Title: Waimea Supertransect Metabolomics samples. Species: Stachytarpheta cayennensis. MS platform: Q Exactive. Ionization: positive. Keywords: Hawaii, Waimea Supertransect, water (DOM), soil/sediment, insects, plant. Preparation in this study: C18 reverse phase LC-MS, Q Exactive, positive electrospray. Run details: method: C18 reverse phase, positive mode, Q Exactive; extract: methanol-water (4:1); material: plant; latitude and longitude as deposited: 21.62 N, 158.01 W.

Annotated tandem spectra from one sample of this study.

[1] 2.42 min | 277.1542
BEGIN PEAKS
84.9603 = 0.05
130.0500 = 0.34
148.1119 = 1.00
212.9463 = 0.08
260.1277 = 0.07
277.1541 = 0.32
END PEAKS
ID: Likely formula C15H20N2O3 ([M+H]+, ion C15H21N2O3+). Likely class: Carboxylic acids and derivatives.
Structure candidates for C15H20N2O3 [M+H]+, most likely first: NC(CCC(=O)Nc1cccc2c1CCCC2)C(=O)O (in silico): 13%; NC(CCC(=O)Nc1ccc2c(c1)CCCC2)C(=O)O (in silico): 4%; not listed: 83%
Peak formulas, by exact mass: 277.1541 C15H21N2O3+ precursor; 260.1277 C15H18NO3+ loss of NH3; 148.1119 C10H14N+; 130.0500 C5H8NO3+

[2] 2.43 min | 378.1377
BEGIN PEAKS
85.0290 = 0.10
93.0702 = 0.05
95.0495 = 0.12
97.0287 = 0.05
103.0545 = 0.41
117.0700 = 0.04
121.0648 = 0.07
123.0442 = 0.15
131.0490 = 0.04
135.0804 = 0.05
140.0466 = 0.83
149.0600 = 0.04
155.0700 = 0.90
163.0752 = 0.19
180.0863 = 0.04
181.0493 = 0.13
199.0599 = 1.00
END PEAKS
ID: Likely formula C15H20O10 ([M+NH4]+, ion C15H24NO10+).
Peak formulas, by exact mass: 199.0599 C9H11O5+; 181.0493 C9H9O4+; 180.0863 C6H14NO5+; 163.0752 C10H11O2+; 155.0700 C8H11O3+; 149.0600 C9H9O2+; 140.0466 C7H8O3+•; 135.0804 C9H11O+; 131.0490 C9H7O+; 123.0442 C7H7O2+; 121.0648 C8H9O+; 117.0700 C9H9+; 103.0545 C8H7+; 97.0287 C5H5O2+; 95.0495 C6H7O+; 93.0702 C7H9+; 85.0290 C4H5O2+

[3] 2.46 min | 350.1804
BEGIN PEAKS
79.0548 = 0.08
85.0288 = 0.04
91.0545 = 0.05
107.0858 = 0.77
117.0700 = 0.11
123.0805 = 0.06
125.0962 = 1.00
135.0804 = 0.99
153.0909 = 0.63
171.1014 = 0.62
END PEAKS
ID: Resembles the [M+NH4]+ spectrum of Deoxyloganic acid (Not validated) (CC1CCC2C(C(=O)O)=COC(OC3OC(CO)C(O)C(O)C3O)C12, m/z 378.1759); the precursor differs by -CO. 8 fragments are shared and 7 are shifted. So [M+NH4]+ of C15H24O8. The link is tentative.
Peak formulas, by exact mass: 171.1014 C9H15O3+; 153.0909 C9H13O2+; 135.0804 C9H11O+; 125.0962 C8H13O+; 123.0805 C8H11O+; 117.0700 C9H9+; 107.0858 C8H11+; 91.0545 C7H7+; 79.0548 C6H7+

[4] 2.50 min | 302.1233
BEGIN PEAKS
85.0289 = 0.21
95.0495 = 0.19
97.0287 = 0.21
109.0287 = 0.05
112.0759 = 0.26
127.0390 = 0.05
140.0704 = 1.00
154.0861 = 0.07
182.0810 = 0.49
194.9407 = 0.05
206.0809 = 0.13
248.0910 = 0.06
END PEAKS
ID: Composition C13H20NO7+; not identified further.
Peak formulas, by exact mass: 248.0910 C13H14NO4+ loss of 3 H2O; 206.0809 C11H12NO3+ loss of C2H8O4; 182.0810 C9H12NO3+; 154.0861 C8H12NO2+; 140.0704 C7H10NO2+; 127.0390 C6H7O3+; 112.0759 C6H10NO+; 109.0287 C6H5O2+; 97.0287 C5H5O2+; 95.0495 C6H7O+; 85.0289 C4H5O2+

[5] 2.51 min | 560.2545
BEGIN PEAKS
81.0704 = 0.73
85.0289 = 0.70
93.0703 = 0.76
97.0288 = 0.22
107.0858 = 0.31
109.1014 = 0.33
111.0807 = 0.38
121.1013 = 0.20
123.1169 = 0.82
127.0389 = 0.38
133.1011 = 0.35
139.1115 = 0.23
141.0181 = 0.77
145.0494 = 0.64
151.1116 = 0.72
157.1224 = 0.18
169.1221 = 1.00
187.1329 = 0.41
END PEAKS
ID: Likely formula C22H38O15 ([M+NH4]+, ion C22H42NO15+).
Peak formulas, by exact mass: 187.1329 C10H19O3+; 169.1221 C10H17O2+; 157.1224 C9H17O2+; 151.1116 C10H15O+; 145.0494 C6H9O4+; 141.0181 C6H5O4+; 139.1115 C9H15O+; 133.1011 C10H13+; 127.0389 C6H7O3+; 123.1169 C9H15+; 121.1013 C9H13+; 111.0807 C7H11O+; 109.1014 C8H13+; 107.0858 C8H11+; 97.0288 C5H5O2+; 93.0703 C7H9+; 85.0289 C4H5O2+; 81.0704 C6H9+
